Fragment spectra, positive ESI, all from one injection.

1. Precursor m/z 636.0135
[618.002:999] <C19H15BrF2N7O10+> | [441.986:967] | [636.015:291] <C19H17BrF2N7O11+ (precursor)> | [339.882:142] | [463.006:119] | [525.005:98] <C16H16BrF2N4O9+> | [515.898:78] | [460.033:55] | [371.875:49] | [618.027:42] | [601.080:42] | [601.104:42]
Assignment: Best formula C19H16BrF2N7O11 as [M+H]+; not identified further. Retention 195 s.

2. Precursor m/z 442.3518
[407.318:999] <C25H43O4+> | [337.276:405] | [145.088:324] | [442.348:314] <C25H48NO5+ (precursor)> | [425.339:124] | [105.070:54] <C8H9+> | [407.245:45]
Assignment: The ion is C25H48NO5+. Estimated probability 0.97. Retention 212 s.

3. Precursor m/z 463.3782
[463.378:999] <C29H51O4+ (precursor)> | [445.367:891] <C29H49O3+> | [177.091:265] <C11H13O2+> | [427.356:172] <C29H47O2+> | [403.356:167] <C27H47O2+> | [399.364:138] <C28H47O+> | [417.372:135] <C28H49O2+> | [139.074:56] | [179.068:44] | [167.069:37]
Assignment: The ion is C29H51O4+. Estimated probability 1.00. Retention 213 s.

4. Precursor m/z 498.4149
[463.381:999] <C29H51O4+> | [445.368:599] <C29H49O3+> | [417.363:160] <C27H47NO2+•> | [403.355:136] <C27H47O2+> | [427.352:65] | [177.091:49] <C11H13O2+> | [193.082:44] | [427.365:43] | [427.385:43]
Assignment: Ion C29H56NO5+, likely [M+NH4]+ of C29H52O5; structure open. Estimated probability 0.97. Retention 213 s.

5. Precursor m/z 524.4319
[524.430:999] <C31H58NO5+ (precursor)> | [506.418:698] <C31H56NO4+> | [464.372:458] <C28H50NO4+> | [446.361:90] <C28H48NO3+> | [488.412:48] <C31H54NO3+> | [402.374:30] <C27H48NO+>
Assignment: Ion formula probably C31H58NO5+. Estimated probability 0.73. Retention 228 s.

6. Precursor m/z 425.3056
[425.305:999] <C28H41O3+ (precursor)> | [167.070:550] <C9H11O3+> | [81.072:128] | [207.104:109] | [95.087:72] <C7H11+> | [121.101:70] <C9H13+> | [275.163:67] <C17H23O3+> | [149.133:61] <C11H17+> | [123.118:60] <C9H15+> | [181.087:59] <C10H13O3+> | [109.103:58] | [135.117:55] <C10H15+> | [233.117:54] <C14H17O3+> | [195.037:51] | [259.242:51] <C19H31+> | [137.130:51] | [141.053:40] | [343.225:37] <C22H31O3+> | [107.088:35] | [163.147:34] <C12H19+> | [205.195:34] <C15H25+> | [205.087:34] <C12H13O3+> | [151.073:33] | [261.143:32] | [247.133:29] <C15H19O3+> | [257.152:27] | [177.161:27] | [369.244:26] <C24H33O3+>
Assignment: The ion is C28H41O3+. Likely class: Prenol lipids. Estimated probability 1.00. Retention 237 s.
Candidates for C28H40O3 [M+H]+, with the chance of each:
COC1=CC(=O)C(C)=C(CC=C(C)CCC=C(C)CCC=C(C)CCC=C(C)C)C1=O, p=0.26
something else, p=0.74

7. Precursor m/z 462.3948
[462.393:999] <C29H52NO3+ (precursor)> | [445.367:758] <C29H49O3+> | [403.356:491] <C27H47O2+> | [156.065:271] <C7H10NO3+> | [418.334:242] <C26H44NO3+> | [427.358:238] <C29H47O2+> | [444.379:222] | [165.091:153] <C10H13O2+> | [399.362:108] <C28H47O+> | [445.120:56] | [139.039:50] <C7H7O3+> | [153.091:49] <C9H13O2+> | [417.374:49] <C28H49O2+> | [385.351:41] | [167.070:39] <C9H11O3+> | [151.076:38] <C9H11O2+> | [139.074:37] | [402.344:36] | [205.119:35] | [420.358:34]
Assignment: The ion is C29H52NO3+. Estimated probability 0.96. Retention 240 s.

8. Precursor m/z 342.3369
[325.309:999] <C21H41O2+> | [342.335:425] <C21H44NO2+ (precursor)> | [307.299:179] <C21H39O+> | [71.091:135] | [213.186:134] <C13H25O2+> | [241.213:119] | [269.243:105] | [289.293:92] | [139.111:79] | [219.215:73] | [171.140:72] | [199.170:67] <C12H23O2+> | [57.074:66] | [195.173:65] | [227.209:64] | [155.177:63] | [227.200:61] <C14H27O2+> | [177.159:58] | [97.104:57] | [115.076:53] <C6H11O2+> | [127.147:52] | [153.125:52] | [255.230:51] | [121.102:48] | [181.157:47] | [223.211:43] | [149.130:42] | [240.984:40]
Assignment: The ion is C21H44NO2+. Estimated probability 0.97. Retention 245 s.
Candidates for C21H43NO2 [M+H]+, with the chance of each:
21-aminohenicosanoic acid, NCCCCCCCCCCCCCCCCCCCCC(=O)O, p=0.08
something else, p=0.92

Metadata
Species named by the depositors: Homo sapiens/Rattus norvegicus
Sample metadata: method: QTOF positive mode
Project: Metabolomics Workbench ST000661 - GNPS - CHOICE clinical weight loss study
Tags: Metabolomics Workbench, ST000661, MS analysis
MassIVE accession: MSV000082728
